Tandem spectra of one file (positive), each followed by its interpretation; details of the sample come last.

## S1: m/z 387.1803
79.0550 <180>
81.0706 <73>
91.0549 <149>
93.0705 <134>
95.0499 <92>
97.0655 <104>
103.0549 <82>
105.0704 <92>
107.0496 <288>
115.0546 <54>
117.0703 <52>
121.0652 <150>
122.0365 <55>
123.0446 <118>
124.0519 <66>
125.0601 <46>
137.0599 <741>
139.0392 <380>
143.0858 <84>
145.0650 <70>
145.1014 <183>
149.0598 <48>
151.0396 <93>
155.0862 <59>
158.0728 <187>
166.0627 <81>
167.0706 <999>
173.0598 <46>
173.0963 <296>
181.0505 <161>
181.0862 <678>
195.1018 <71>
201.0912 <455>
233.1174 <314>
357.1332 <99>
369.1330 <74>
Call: Composition C22H27O6+; not identified further. Class: Furanoid lignans. Energy setting: 27.5.
Fragment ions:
79.0550 C6H7+
81.0706 C6H9+
91.0549 C7H7+
93.0705 C7H9+
95.0499 C6H7O+
97.0655 C6H9O+
103.0549 C8H7+
105.0704 C8H9+
107.0496 C7H7O+
115.0546 C9H7+
117.0703 C9H9+
121.0652 C8H9O+
123.0446 C7H7O2+
125.0601 C7H9O2+
137.0599 C8H9O2+
139.0392 C7H7O3+
143.0858 C11H11+
145.0650 C10H9O+
145.1014 C11H13+
149.0598 C9H9O2+
151.0396 C8H7O3+
155.0862 C12H11+
158.0728 C11H10O+•
167.0706 C9H11O3+
173.0598 C11H9O2+
173.0963 C12H13O+
181.0505 C9H9O4+
181.0862 C10H13O3+
195.1018 C11H15O3+
201.0912 C13H13O2+
233.1174 C14H17O3+
357.1332 C20H21O6+

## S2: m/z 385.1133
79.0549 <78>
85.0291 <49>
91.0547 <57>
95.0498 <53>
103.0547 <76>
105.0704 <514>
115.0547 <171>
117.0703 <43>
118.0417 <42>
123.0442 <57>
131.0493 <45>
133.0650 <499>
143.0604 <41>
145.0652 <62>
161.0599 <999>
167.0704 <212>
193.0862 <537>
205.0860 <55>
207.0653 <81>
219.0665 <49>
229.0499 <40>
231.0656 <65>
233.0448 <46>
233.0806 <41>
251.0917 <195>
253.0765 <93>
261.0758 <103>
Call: Likely formula C17H20O10 ([M+H]+, ion C17H21O10+). Energy setting: 27.5.
Fragment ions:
79.0549 C6H7+
85.0291 C4H5O2+
91.0547 C7H7+
95.0498 C6H7O+
103.0547 C8H7+
105.0704 C8H9+
115.0547 C9H7+
117.0703 C9H9+
123.0442 C7H7O2+
131.0493 C9H7O+
133.0650 C9H9O+
145.0652 C10H9O+
161.0599 C10H9O2+
167.0704 C9H11O3+
193.0862 C11H13O3+
205.0860 C12H13O3+
207.0653 C11H11O4+
219.0665 C12H11O4+
231.0656 C13H11O4+
233.0448 C12H9O5+
233.0806 C13H13O4+
251.0917 C13H15O5+
261.0758 C14H13O5+

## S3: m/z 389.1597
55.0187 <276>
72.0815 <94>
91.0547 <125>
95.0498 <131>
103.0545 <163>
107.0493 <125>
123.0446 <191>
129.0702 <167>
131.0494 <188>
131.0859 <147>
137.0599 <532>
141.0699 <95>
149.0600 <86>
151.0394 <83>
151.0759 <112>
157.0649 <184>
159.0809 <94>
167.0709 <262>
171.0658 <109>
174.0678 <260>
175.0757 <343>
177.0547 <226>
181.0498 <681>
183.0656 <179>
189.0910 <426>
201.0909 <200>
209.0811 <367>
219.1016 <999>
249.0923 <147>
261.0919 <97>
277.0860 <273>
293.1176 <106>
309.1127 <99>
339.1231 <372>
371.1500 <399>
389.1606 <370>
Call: Likely formula C21H24O7 ([M+H]+, ion C21H25O7+). Energy setting: 27.5.
Chance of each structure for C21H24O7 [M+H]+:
0.12 Medioresil, COc1cc(C2OCC3C(c4cc(OC)c(O)c(OC)c4)OCC23)ccc1O
0.11 COc1cc(CC2COCC2C(=O)c2cc(OC)c(O)c(OC)c2)ccc1O (in silico)
0.77 none of these
Fragment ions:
55.0187 C3H3O+
91.0547 C7H7+
95.0498 C6H7O+
103.0545 C8H7+
107.0493 C7H7O+
123.0446 C7H7O2+
129.0702 C10H9+
131.0494 C9H7O+
131.0859 C10H11+
137.0599 C8H9O2+
141.0699 C11H9+
149.0600 C9H9O2+
151.0394 C8H7O3+
151.0759 C9H11O2+
157.0649 C11H9O+
159.0809 C11H11O+
167.0709 C9H11O3+
171.0658 C8H11O4+
174.0678 C11H10O2+•
175.0757 C11H11O2+
177.0547 C10H9O3+
181.0498 C9H9O4+
183.0656 C9H11O4+
189.0910 C12H13O2+
201.0909 C13H13O2+
209.0811 C11H13O4+
219.1016 C13H15O3+
261.0919 C18H13O2+
277.0860 C18H13O3+
293.1176 C19H17O3+
309.1127 C19H17O4+
339.1231 C20H19O5+
371.1500 C21H23O6+
389.1606 C21H25O7+ precursor

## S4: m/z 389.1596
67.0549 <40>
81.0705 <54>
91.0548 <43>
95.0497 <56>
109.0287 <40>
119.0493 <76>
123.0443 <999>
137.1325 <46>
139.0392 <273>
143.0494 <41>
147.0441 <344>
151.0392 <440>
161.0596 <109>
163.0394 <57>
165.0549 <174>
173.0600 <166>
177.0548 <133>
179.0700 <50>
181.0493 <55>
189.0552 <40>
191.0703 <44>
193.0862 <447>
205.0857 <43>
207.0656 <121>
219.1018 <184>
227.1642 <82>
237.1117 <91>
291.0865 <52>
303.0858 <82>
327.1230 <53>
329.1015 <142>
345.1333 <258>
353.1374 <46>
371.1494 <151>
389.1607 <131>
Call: Likely formula C21H24O7 ([M+H]+, ion C21H25O7+). Energy setting: 27.5.
Fragment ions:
67.0549 C5H7+
81.0705 C6H9+
91.0548 C7H7+
95.0497 C6H7O+
109.0287 C6H5O2+
119.0493 C8H7O+
123.0443 C7H7O2+
137.1325 C10H17+
139.0392 C7H7O3+
143.0494 C10H7O+
147.0441 C9H7O2+
151.0392 C8H7O3+
161.0596 C10H9O2+
163.0394 C9H7O3+
165.0549 C9H9O3+
173.0600 C11H9O2+
177.0548 C10H9O3+
179.0700 C10H11O3+
181.0493 C9H9O4+
189.0552 C11H9O3+
191.0703 C11H11O3+
193.0862 C11H13O3+
205.0857 C12H13O3+
207.0656 C11H11O4+
219.1018 C13H15O3+
291.0865 C15H15O6+
327.1230 C19H19O5+
345.1333 C19H21O6+
371.1494 C21H23O6+
389.1607 C21H25O7+ precursor

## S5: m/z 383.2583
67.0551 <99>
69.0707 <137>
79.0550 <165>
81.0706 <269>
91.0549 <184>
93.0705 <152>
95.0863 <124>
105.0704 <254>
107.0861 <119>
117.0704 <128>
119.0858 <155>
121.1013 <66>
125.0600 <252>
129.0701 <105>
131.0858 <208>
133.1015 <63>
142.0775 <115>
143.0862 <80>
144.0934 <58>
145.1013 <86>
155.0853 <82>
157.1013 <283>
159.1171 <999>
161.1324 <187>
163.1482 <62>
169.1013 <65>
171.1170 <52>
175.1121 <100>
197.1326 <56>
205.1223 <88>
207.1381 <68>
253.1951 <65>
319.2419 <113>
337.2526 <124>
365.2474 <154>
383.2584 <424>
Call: Composition C25H35O3+; not identified further. Energy setting: 27.5.
Fragment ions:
67.0551 C5H7+
69.0707 C5H9+
79.0550 C6H7+
81.0706 C6H9+
91.0549 C7H7+
93.0705 C7H9+
95.0863 C7H11+
105.0704 C8H9+
107.0861 C8H11+
117.0704 C9H9+
119.0858 C9H11+
121.1013 C9H13+
125.0600 C7H9O2+
129.0701 C10H9+
131.0858 C10H11+
133.1015 C10H13+
142.0775 C11H10+•
143.0862 C11H11+
145.1013 C11H13+
155.0853 C12H11+
157.1013 C12H13+
159.1171 C12H15+
161.1324 C12H17+
163.1482 C12H19+
169.1013 C13H13+
171.1170 C13H15+
175.1121 C12H15O+
197.1326 C15H17+
205.1223 C13H17O2+
207.1381 C13H19O2+
253.1951 C19H25+
319.2419 C24H31+
337.2526 C24H33O+
365.2474 C25H33O2+
383.2584 C25H35O3+ precursor

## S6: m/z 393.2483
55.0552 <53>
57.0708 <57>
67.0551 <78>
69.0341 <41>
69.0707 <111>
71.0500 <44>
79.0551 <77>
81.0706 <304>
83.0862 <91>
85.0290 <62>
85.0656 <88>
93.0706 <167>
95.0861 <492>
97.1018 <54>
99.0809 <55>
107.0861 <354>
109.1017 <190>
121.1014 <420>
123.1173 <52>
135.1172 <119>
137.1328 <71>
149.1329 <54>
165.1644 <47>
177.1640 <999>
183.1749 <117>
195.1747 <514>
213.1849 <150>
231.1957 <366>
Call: Likely formula C19H36O8 ([M+H]+, ion C19H37O8+). Energy setting: 27.5.
Fragment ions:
55.0552 C4H7+
57.0708 C4H9+
67.0551 C5H7+
69.0341 C4H5O+
69.0707 C5H9+
71.0500 C4H7O+
79.0551 C6H7+
81.0706 C6H9+
83.0862 C6H11+
85.0290 C4H5O2+
85.0656 C5H9O+
93.0706 C7H9+
95.0861 C7H11+
97.1018 C7H13+
99.0809 C6H11O+
107.0861 C8H11+
109.1017 C8H13+
121.1014 C9H13+
123.1173 C9H15+
135.1172 C10H15+
137.1328 C10H17+
149.1329 C11H17+
165.1644 C12H21+
177.1640 C13H21+
183.1749 C12H23O+
195.1747 C13H23O+
213.1849 C13H25O2+
231.1957 C13H27O3+

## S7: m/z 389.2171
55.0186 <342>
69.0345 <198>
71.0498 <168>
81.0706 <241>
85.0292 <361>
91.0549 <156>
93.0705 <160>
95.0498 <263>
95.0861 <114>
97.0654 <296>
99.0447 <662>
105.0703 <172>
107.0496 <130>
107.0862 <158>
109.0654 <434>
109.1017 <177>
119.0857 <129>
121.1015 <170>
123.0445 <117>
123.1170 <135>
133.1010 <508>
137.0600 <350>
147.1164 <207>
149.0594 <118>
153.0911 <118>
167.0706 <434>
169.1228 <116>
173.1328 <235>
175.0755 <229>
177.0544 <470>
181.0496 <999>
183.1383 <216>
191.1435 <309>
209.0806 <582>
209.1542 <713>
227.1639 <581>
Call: Likely formula C19H32O8 ([M+H]+, ion C19H33O8+). Energy setting: 27.5.
Fragment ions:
55.0186 C3H3O+
69.0345 C4H5O+
71.0498 C4H7O+
81.0706 C6H9+
85.0292 C4H5O2+
91.0549 C7H7+
93.0705 C7H9+
95.0498 C6H7O+
95.0861 C7H11+
97.0654 C6H9O+
99.0447 C5H7O2+
105.0703 C8H9+
107.0496 C7H7O+
107.0862 C8H11+
109.0654 C7H9O+
109.1017 C8H13+
119.0857 C9H11+
121.1015 C9H13+
123.0445 C7H7O2+
123.1170 C9H15+
133.1010 C10H13+
137.0600 C8H9O2+
147.1164 C11H15+
149.0594 C9H9O2+
153.0911 C9H13O2+
167.0706 C9H11O3+
169.1228 C10H17O2+
173.1328 C13H17+
175.0755 C11H11O2+
177.0544 C10H9O3+
181.0496 C9H9O4+
183.1383 C11H19O2+
191.1435 C13H19O+
209.0806 C11H13O4+
209.1542 C13H21O2+
227.1639 C13H23O3+

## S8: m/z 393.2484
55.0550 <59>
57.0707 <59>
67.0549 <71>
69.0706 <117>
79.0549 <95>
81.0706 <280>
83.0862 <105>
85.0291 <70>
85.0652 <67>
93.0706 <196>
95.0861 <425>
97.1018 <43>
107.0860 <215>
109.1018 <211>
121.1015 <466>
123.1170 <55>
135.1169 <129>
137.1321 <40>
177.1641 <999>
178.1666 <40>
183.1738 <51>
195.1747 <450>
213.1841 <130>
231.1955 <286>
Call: Likely formula C19H36O8 ([M+H]+, ion C19H37O8+). Class: Prenol lipids. Energy setting: 27.5.
Fragment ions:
55.0550 C4H7+
57.0707 C4H9+
67.0549 C5H7+
69.0706 C5H9+
79.0549 C6H7+
81.0706 C6H9+
83.0862 C6H11+
85.0291 C4H5O2+
85.0652 C5H9O+
93.0706 C7H9+
95.0861 C7H11+
97.1018 C7H13+
107.0860 C8H11+
109.1018 C8H13+
121.1015 C9H13+
123.1170 C9H15+
135.1169 C10H15+
137.1321 C10H17+
177.1641 C13H21+
183.1738 C12H23O+
195.1747 C13H23O+
231.1955 C13H27O3+

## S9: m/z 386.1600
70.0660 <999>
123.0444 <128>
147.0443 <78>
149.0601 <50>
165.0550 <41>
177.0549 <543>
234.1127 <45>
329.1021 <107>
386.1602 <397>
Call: Unknown. Energy setting: 27.5.

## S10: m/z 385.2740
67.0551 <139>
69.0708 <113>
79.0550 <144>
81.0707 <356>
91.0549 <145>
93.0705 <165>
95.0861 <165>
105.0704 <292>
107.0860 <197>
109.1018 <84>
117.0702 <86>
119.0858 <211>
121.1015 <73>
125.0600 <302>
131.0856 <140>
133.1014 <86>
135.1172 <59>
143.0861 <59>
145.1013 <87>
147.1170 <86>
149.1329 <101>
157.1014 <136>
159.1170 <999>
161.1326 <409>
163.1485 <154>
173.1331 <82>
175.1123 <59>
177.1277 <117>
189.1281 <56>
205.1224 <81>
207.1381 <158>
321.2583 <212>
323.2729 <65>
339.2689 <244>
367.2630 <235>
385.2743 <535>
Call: Composition C25H37O3+; not identified further. Energy setting: 27.5.
Fragment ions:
67.0551 C5H7+
69.0708 C5H9+
79.0550 C6H7+
81.0707 C6H9+
91.0549 C7H7+
93.0705 C7H9+
95.0861 C7H11+
105.0704 C8H9+
107.0860 C8H11+
109.1018 C8H13+
117.0702 C9H9+
119.0858 C9H11+
121.1015 C9H13+
125.0600 C7H9O2+
131.0856 C10H11+
133.1014 C10H13+
135.1172 C10H15+
143.0861 C11H11+
145.1013 C11H13+
147.1170 C11H15+
149.1329 C11H17+
157.1014 C12H13+
159.1170 C12H15+
161.1326 C12H17+
163.1485 C12H19+
173.1331 C13H17+
175.1123 C12H15O+
177.1277 C12H17O+
189.1281 C13H17O+
205.1224 C13H17O2+
207.1381 C13H19O2+
321.2583 C24H33+
339.2689 C24H35O+
367.2630 C25H35O2+
385.2743 C25H37O3+ precursor

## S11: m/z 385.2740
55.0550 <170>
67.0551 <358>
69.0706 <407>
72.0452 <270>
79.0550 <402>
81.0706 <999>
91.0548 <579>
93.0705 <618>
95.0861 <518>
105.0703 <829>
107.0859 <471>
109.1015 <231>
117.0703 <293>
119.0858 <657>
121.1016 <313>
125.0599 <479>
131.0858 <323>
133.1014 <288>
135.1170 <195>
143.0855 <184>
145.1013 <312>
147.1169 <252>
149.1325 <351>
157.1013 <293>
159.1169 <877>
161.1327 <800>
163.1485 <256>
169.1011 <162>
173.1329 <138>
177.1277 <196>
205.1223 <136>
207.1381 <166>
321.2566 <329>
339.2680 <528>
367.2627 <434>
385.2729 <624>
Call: Composition C25H37O3+; not identified further. Energy setting: 27.5.
Fragment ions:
55.0550 C4H7+
67.0551 C5H7+
69.0706 C5H9+
79.0550 C6H7+
81.0706 C6H9+
91.0548 C7H7+
93.0705 C7H9+
95.0861 C7H11+
105.0703 C8H9+
107.0859 C8H11+
109.1015 C8H13+
117.0703 C9H9+
119.0858 C9H11+
121.1016 C9H13+
125.0599 C7H9O2+
131.0858 C10H11+
133.1014 C10H13+
135.1170 C10H15+
143.0855 C11H11+
145.1013 C11H13+
147.1169 C11H15+
149.1325 C11H17+
157.1013 C12H13+
159.1169 C12H15+
161.1327 C12H17+
163.1485 C12H19+
169.1011 C13H13+
173.1329 C13H17+
177.1277 C12H17O+
205.1223 C13H17O2+
207.1381 C13H19O2+
385.2729 C25H37O3+ precursor

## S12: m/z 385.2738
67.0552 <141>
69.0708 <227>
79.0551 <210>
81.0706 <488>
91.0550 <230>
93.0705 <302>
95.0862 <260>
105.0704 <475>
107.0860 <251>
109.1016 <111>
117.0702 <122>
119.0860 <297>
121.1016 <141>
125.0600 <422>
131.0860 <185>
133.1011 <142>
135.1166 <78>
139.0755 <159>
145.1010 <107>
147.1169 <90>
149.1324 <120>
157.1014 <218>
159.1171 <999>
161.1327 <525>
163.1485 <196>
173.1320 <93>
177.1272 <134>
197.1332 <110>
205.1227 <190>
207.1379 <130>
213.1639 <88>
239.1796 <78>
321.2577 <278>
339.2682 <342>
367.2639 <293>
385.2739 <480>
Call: Composition C25H37O3+; not identified further. Energy setting: 27.5.
Fragment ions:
67.0552 C5H7+
69.0708 C5H9+
79.0551 C6H7+
81.0706 C6H9+
91.0550 C7H7+
93.0705 C7H9+
95.0862 C7H11+
105.0704 C8H9+
107.0860 C8H11+
109.1016 C8H13+
117.0702 C9H9+
119.0860 C9H11+
121.1016 C9H13+
125.0600 C7H9O2+
131.0860 C10H11+
133.1011 C10H13+
135.1166 C10H15+
139.0755 C8H11O2+
145.1010 C11H13+
147.1169 C11H15+
149.1324 C11H17+
157.1014 C12H13+
159.1171 C12H15+
161.1327 C12H17+
163.1485 C12H19+
173.1320 C13H17+
177.1272 C12H17O+
197.1332 C15H17+
205.1227 C13H17O2+
207.1379 C13H19O2+
213.1639 C16H21+
239.1796 C18H23+
321.2577 C24H33+
339.2682 C24H35O+
367.2639 C25H35O2+
385.2739 C25H37O3+ precursor

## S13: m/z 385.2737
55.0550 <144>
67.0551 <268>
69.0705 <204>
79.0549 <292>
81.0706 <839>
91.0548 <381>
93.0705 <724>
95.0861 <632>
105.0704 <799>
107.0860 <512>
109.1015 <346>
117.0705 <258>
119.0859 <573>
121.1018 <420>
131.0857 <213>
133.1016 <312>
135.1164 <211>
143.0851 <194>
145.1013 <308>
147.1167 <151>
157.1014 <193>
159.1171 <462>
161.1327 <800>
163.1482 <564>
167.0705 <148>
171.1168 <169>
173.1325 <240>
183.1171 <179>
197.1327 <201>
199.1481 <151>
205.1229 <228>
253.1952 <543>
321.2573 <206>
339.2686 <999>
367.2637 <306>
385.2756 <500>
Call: Composition C25H37O3+; not identified further. Energy setting: 27.5.
Fragment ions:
55.0550 C4H7+
67.0551 C5H7+
69.0705 C5H9+
79.0549 C6H7+
81.0706 C6H9+
91.0548 C7H7+
93.0705 C7H9+
95.0861 C7H11+
105.0704 C8H9+
107.0860 C8H11+
109.1015 C8H13+
117.0705 C9H9+
119.0859 C9H11+
121.1018 C9H13+
131.0857 C10H11+
133.1016 C10H13+
135.1164 C10H15+
143.0851 C11H11+
145.1013 C11H13+
147.1167 C11H15+
157.1014 C12H13+
159.1171 C12H15+
161.1327 C12H17+
163.1482 C12H19+
167.0705 C9H11O3+
171.1168 C13H15+
173.1325 C13H17+
183.1171 C14H15+
197.1327 C15H17+
199.1481 C15H19+
205.1229 C13H17O2+
253.1952 C19H25+
339.2686 C24H35O+
367.2637 C25H35O2+
385.2756 C25H37O3+ precursor

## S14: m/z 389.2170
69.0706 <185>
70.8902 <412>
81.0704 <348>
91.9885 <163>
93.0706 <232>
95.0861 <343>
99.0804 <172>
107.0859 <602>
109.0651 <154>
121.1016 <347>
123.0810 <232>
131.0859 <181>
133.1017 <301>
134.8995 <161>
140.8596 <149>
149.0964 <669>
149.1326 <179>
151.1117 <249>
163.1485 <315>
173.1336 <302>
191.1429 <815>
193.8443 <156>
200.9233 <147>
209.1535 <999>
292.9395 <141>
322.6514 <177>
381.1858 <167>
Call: Likely formula C19H32O8 ([M+H]+, ion C19H33O8+). Energy setting: 27.5.
Fragment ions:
69.0706 C5H9+
81.0704 C6H9+
93.0706 C7H9+
95.0861 C7H11+
99.0804 C6H11O+
107.0859 C8H11+
109.0651 C7H9O+
121.1016 C9H13+
123.0810 C8H11O+
131.0859 C10H11+
133.1017 C10H13+
149.0964 C10H13O+
149.1326 C11H17+
151.1117 C10H15O+
163.1485 C12H19+
173.1336 C13H17+
191.1429 C13H19O+
209.1535 C13H21O2+

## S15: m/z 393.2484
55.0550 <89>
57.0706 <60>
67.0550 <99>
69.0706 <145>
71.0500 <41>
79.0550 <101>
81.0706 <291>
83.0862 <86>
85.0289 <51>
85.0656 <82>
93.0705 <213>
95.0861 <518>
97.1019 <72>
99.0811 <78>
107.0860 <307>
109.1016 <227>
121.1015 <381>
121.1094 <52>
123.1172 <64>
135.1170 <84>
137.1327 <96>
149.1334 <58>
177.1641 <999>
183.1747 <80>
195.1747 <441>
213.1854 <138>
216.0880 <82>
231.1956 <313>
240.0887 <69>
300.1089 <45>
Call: Likely formula C19H36O8 ([M+H]+, ion C19H37O8+). Energy setting: 27.5.
Fragment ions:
55.0550 C4H7+
57.0706 C4H9+
67.0550 C5H7+
69.0706 C5H9+
71.0500 C4H7O+
79.0550 C6H7+
81.0706 C6H9+
83.0862 C6H11+
85.0289 C4H5O2+
85.0656 C5H9O+
93.0705 C7H9+
95.0861 C7H11+
97.1019 C7H13+
99.0811 C6H11O+
107.0860 C8H11+
109.1016 C8H13+
121.1015 C9H13+
123.1172 C9H15+
135.1170 C10H15+
137.1327 C10H17+
149.1334 C11H17+
177.1641 C13H21+
183.1747 C12H23O+
195.1747 C13H23O+
213.1854 C13H25O2+
231.1956 C13H27O3+

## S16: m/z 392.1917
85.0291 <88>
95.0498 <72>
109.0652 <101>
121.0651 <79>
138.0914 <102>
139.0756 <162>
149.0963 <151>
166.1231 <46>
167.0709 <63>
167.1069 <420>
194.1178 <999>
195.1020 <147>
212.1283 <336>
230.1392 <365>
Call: Composition C17H30NO9+; not identified further. Energy setting: 27.5.
Fragment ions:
85.0291 C4H5O2+
95.0498 C6H7O+
109.0652 C7H9O+
121.0651 C8H9O+
138.0914 C8H12NO+
139.0756 C8H11O2+
149.0963 C10H13O+
166.1231 C10H16NO+
167.0709 C9H11O3+
167.1069 C10H15O2+
194.1178 C11H16NO2+
195.1020 C11H15O3+
212.1283 C11H18NO3+
230.1392 C11H20NO4+

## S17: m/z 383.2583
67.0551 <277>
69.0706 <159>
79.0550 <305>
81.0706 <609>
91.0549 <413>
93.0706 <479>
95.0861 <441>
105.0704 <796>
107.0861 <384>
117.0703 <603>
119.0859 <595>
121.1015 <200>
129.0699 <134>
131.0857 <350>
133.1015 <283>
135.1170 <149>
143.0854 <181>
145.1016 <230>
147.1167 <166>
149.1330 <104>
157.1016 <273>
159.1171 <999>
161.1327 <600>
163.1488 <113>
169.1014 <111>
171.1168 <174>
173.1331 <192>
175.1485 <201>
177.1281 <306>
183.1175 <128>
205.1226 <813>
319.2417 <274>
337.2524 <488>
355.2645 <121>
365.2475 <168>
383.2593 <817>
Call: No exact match. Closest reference: 9-acetyl-17-hydroxy-10,14-dimethyl-20-oxahexacyclo[11.9.0.0<2,10>.0<4,9>.0<14, 19>.0<19,21>]docosane, CC(=O)C12CCCCC1CC1C3CC4OC45CC(O)CCC5(C)C3CCC12C ([M+H-H2O]+ 369.2788), shifted by +13.9793 (+O -H2). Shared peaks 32, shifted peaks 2. That gives C25H35O3+. The scaffold is a hypothesis. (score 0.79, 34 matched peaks). Energy setting: 27.5.
Fragment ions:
67.0551 C5H7+
79.0550 C6H7+
81.0706 C6H9+
91.0549 C7H7+
93.0706 C7H9+
95.0861 C7H11+
105.0704 C8H9+
107.0861 C8H11+
117.0703 C9H9+
119.0859 C9H11+
121.1015 C9H13+
131.0857 C10H11+
133.1015 C10H13+
135.1170 C10H15+
143.0854 C11H11+
145.1016 C11H13+
147.1167 C11H15+
149.1330 C11H17+
157.1016 C12H13+
159.1171 C12H15+
161.1327 C12H17+
169.1014 C13H13+
171.1168 C13H15+
173.1331 C13H17+
175.1485 C13H19+
177.1281 C12H17O+
183.1175 C14H15+
205.1226 C13H17O2+
365.2475 C25H33O2+
383.2593 C25H35O3+ precursor

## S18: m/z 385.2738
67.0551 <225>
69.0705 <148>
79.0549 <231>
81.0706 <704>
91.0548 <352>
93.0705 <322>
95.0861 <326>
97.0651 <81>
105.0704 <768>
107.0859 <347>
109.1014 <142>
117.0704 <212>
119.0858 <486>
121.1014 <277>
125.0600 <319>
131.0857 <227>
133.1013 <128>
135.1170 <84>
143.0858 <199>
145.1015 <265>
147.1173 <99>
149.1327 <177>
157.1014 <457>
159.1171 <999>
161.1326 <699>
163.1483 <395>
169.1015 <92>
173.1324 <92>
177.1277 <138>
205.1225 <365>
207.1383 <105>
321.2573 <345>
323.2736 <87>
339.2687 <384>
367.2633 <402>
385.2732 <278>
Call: Composition C25H37O3+; not identified further. Energy setting: 27.5.
Fragment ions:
67.0551 C5H7+
69.0705 C5H9+
79.0549 C6H7+
81.0706 C6H9+
91.0548 C7H7+
93.0705 C7H9+
95.0861 C7H11+
97.0651 C6H9O+
105.0704 C8H9+
107.0859 C8H11+
109.1014 C8H13+
117.0704 C9H9+
119.0858 C9H11+
121.1014 C9H13+
125.0600 C7H9O2+
131.0857 C10H11+
133.1013 C10H13+
135.1170 C10H15+
143.0858 C11H11+
145.1015 C11H13+
147.1173 C11H15+
149.1327 C11H17+
157.1014 C12H13+
159.1171 C12H15+
161.1326 C12H17+
163.1483 C12H19+
169.1015 C13H13+
173.1324 C13H17+
177.1277 C12H17O+
205.1225 C13H17O2+
207.1383 C13H19O2+
323.2736 C24H35+
339.2687 C24H35O+
367.2633 C25H35O2+
385.2732 C25H37O3+ precursor

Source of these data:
Study organism: Laurus nobilis
Acquired on: Q Exactive
Title: Reference metabolome of Laurus nobilis, several tissues, redundant spectra removed
